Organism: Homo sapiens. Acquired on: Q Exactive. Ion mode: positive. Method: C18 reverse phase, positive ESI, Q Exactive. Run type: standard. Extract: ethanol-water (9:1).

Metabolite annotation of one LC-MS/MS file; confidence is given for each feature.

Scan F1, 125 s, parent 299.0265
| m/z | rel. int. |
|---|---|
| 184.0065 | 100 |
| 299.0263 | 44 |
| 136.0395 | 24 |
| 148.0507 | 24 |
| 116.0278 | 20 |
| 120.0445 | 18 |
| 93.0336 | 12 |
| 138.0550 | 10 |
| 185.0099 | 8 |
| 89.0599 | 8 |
Ion C10H11N4O3S2+, likely [M+H]+ of C10H10N4O3S2; structure open. Estimated probability 0.99.
Peaks:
- 93.0336 C6H5O+
- 116.0278 C3H6N3S+
- 120.0445 C7H6NO+
- 136.0395 C7H6NO2+
- 138.0550 C7H8NO2+
- 148.0507 C7H6N3O+
- 184.0065 C7H6NO3S+
- 299.0263 C10H11N4O3S2+ precursor
Candidates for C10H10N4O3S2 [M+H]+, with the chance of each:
- Cc1nnc(NS(=O)(=O)c2ccc(NC=O)cc2)s1 (in silico) (0.22)
- none of these (0.78)

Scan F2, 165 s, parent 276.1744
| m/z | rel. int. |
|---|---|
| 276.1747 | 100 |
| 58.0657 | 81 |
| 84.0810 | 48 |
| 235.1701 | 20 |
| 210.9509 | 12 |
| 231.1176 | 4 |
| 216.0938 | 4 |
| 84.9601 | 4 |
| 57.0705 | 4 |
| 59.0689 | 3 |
The ion is C20H22N+. Class: Dibenzocycloheptenes. Estimated probability 1.00.
Peaks:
- 57.0705 C4H9+
- 58.0657 C3H8N+
- 84.0810 C5H10N+
- 231.1176 C18H15+ (loss of C2H7N)
- 276.1747 C20H22N+ precursor

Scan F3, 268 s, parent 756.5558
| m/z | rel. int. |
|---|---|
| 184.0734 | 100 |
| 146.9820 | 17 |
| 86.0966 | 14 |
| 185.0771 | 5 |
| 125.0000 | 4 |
Ion C42H79NO8P+, likely [M+H]+ of C42H78NO8P; structure open. Estimated probability 0.95.
Peaks:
- 86.0966 C5H12N+
- 125.0000 C2H6O4P+
- 184.0734 C5H15NO4P+

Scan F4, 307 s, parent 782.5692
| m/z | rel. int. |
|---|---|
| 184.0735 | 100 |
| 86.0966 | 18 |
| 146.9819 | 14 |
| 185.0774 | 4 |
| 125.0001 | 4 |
The ion is C42H82NNaO8P+. Class: Glycerophospholipids. Estimated probability 0.95.
Peaks:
- 86.0966 C5H12N+
- 146.9819 C2H5NaO4P+

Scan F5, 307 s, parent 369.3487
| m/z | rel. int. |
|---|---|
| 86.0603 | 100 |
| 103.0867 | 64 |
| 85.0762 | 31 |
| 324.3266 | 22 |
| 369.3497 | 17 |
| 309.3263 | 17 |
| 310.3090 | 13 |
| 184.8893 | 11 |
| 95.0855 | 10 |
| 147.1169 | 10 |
Ion C22H45N2O2+, likely [M+H]+ of C22H44N2O2; structure open. Estimated probability 0.93.
Peaks:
- 85.0762 C4H9N2+
- 86.0603 C4H8NO+
- 95.0855 C7H11+
- 103.0867 C4H11N2O+
- 147.1169 C11H15+
- 309.3263 C20H41N2+ (loss of C2H4O2)
- 310.3090 C20H40NO+ (loss of C2H5NO)
- 324.3266 C21H42NO+ (loss of CH3NO)
- 369.3497 C22H45N2O2+ precursor
Candidates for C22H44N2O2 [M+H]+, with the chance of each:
- CCCCCCCCCCCCCCCCCC(=O)NCCNC(C)=O (in silico) (0.17)
- none of these (0.83)

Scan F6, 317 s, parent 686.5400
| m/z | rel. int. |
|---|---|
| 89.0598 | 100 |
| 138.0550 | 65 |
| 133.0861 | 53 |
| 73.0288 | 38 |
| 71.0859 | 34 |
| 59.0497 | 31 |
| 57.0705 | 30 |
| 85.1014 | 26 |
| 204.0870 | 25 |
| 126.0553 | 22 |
The ion is C35H76NO11+. Estimated probability 0.98.
Peaks:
- 57.0705 C4H9+
- 59.0497 C3H7O+
- 71.0859 C5H11+
- 73.0288 C3H5O2+
- 85.1014 C6H13+
- 89.0598 C4H9O2+
- 133.0861 C6H13O3+
- 204.0870 C8H14NO5+

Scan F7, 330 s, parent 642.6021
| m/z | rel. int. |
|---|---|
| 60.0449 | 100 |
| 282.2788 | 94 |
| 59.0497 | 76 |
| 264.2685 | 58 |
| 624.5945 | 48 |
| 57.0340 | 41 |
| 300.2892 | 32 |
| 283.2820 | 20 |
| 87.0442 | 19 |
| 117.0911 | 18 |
The ion is C39H80NO5+. Estimated probability 0.99.
Peaks:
- 57.0340 C3H5O+
- 59.0497 C3H7O+
- 60.0449 C2H6NO+
- 87.0442 C4H7O2+
- 117.0911 C6H13O2+
- 264.2685 C18H34N+
- 282.2788 C18H36NO+
- 300.2892 C18H38NO2+
- 624.5945 C39H78NO4+ (loss of H2O)

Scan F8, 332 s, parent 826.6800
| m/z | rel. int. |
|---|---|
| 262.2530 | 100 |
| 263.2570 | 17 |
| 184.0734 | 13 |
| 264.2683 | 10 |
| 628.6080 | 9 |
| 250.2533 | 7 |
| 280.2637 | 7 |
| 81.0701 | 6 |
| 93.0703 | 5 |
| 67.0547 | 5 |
Ion C48H92NO9+, likely [M+H]+ of C48H91NO9; structure open. Estimated probability 0.97.
Peaks:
- 67.0547 C5H7+
- 81.0701 C6H9+
- 93.0703 C7H9+
- 184.0734 C9H12O4+•
- 250.2533 C17H32N+
- 262.2530 C18H32N+
- 264.2683 C18H34N+
- 280.2637 C18H34NO+
